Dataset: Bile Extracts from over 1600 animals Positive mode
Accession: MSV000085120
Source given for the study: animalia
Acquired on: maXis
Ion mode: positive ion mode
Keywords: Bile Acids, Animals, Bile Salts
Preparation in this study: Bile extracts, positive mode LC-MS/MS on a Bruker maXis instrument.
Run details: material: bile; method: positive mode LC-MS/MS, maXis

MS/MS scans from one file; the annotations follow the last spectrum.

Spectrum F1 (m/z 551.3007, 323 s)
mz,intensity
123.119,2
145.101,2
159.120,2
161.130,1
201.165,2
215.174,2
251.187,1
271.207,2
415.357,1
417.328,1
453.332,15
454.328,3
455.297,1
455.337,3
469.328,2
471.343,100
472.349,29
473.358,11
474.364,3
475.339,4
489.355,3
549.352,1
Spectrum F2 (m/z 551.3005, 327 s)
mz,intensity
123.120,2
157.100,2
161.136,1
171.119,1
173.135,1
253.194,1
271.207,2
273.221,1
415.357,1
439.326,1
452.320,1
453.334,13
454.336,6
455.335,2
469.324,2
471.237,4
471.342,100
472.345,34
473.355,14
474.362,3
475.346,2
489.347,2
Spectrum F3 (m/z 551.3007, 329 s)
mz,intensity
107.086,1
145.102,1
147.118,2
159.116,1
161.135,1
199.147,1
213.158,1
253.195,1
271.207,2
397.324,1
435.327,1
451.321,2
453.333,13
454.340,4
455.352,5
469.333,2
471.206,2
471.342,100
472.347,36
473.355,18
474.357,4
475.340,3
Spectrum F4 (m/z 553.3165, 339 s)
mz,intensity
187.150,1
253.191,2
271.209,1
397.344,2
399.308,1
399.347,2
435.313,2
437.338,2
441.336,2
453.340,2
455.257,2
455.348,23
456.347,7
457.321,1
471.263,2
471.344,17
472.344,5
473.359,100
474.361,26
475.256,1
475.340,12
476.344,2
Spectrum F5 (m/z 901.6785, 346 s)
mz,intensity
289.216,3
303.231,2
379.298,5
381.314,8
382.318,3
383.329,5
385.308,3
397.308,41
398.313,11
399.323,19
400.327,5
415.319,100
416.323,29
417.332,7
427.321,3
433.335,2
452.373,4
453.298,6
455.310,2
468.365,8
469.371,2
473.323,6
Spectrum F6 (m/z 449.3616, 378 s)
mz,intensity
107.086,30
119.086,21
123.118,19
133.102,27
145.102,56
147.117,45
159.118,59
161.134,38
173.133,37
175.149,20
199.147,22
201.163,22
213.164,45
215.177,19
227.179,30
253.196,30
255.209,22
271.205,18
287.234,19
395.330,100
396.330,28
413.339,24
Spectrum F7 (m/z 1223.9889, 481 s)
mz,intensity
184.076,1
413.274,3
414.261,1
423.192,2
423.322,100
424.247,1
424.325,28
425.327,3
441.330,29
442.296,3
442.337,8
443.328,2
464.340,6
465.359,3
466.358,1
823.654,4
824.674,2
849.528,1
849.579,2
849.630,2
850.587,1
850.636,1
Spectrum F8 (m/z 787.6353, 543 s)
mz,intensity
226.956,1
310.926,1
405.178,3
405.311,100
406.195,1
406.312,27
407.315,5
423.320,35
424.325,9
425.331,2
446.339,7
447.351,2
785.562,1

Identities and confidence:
F1 (551.3007): C28H48NaO7S+; most likely C28H48O7S as [M+Na]+. No structure assigned. Class: Steroids and steroid derivatives.
Assigned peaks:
  471.343 C28H48NaO4+ loss of SO3
  453.332 C28H46NaO3+ loss of H2O4S
F2 (551.3005): C28H48NaO7S+; most likely C28H48O7S as [M+Na]+. No structure assigned. Class: Steroids and steroid derivatives.
Assigned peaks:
  471.342 C28H48NaO4+ loss of SO3
  453.334 C28H46NaO3+ loss of H2O4S
F3 (551.3007): C28H48NaO7S+; most likely C28H48O7S as [M+Na]+. No structure assigned. Class: Steroids and steroid derivatives.
Assigned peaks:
  471.342 C28H48NaO4+ loss of SO3
  455.352 C28H48NaO3+ loss of O4S
  453.333 C28H46NaO3+ loss of H2O4S
F4 (553.3165): C28H50NaO7S+; most likely C28H50O7S as [M+Na]+. No structure assigned. Class: Steroids and steroid derivatives.
Assigned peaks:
  475.340 C27H48NaO5+ loss of CH2O2S
  473.359 C28H50NaO4+ loss of SO3
  471.344 C28H48NaO4+ loss of H2O3S
  455.348 C28H48NaO3+ loss of H2O4S
F5 (901.6785): Ion formula C54H93O10+; adduct and structure open. Class: Steroids and steroid derivatives.
Assigned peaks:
  453.298 C29H41O4+
  417.332 C27H45O3+
  415.319 C27H43O3+
  399.323 C27H43O2+
  397.308 C27H41O2+
  383.329 C27H43O+
  381.314 C27H41O+
  379.298 C27H39O+
Structure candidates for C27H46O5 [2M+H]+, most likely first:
  trihydroxycholestanoic acid, CC(CCCC(C)C1CCC2C3C(O)CC4CC(O)CCC4(C)C3CC(O)C12C)C(=O)O 0.30
  CCC1C(O)C2C(CC(O)C3(C)C(C(C)CC(C)C(=O)O)CCC23)C2(C)CCC(O)CC12 0.06
  CC(CCCC(C)C1CC(O)C2C3C(O)CC4CC(O)CCC4(C)C3CCC12C)C(=O)O 0.04
  none of these 0.60
F6 (449.3616): Level 3: related to the [M+H]+ ion of a known compound, COC(=O)C(C)=CCCC(C)C1CCC2C3C(O)CC4CC(O)CCC4(C)C3CC(O)C12C, with +H2 -O (-13.9793 Da). Likely C28H48O4, observed as [M+H]+. Reads as a carbonyl reduced to CH2. The scaffold is a hypothesis.
Assigned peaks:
  413.339 C28H45O2+ loss of 2 H2O
  395.330 C28H43O+ loss of 3 H2O
  287.234 C20H31O+
  227.179 C17H23+
  213.164 C16H21+
  201.163 C15H21+
  199.147 C15H19+
  175.149 C13H19+
  173.133 C13H17+
  159.118 C12H15+
  147.117 C11H15+
  145.102 C11H13+
  133.102 C10H13+
  119.086 C9H11+
  107.086 C8H11+
F7 (1223.9889): Unassigned.
F8 (787.6353): Ion formula C54H84NaO2+; adduct and structure open. Class: Steroids and steroid derivatives.
Assigned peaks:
  423.320 C27H44NaO2+
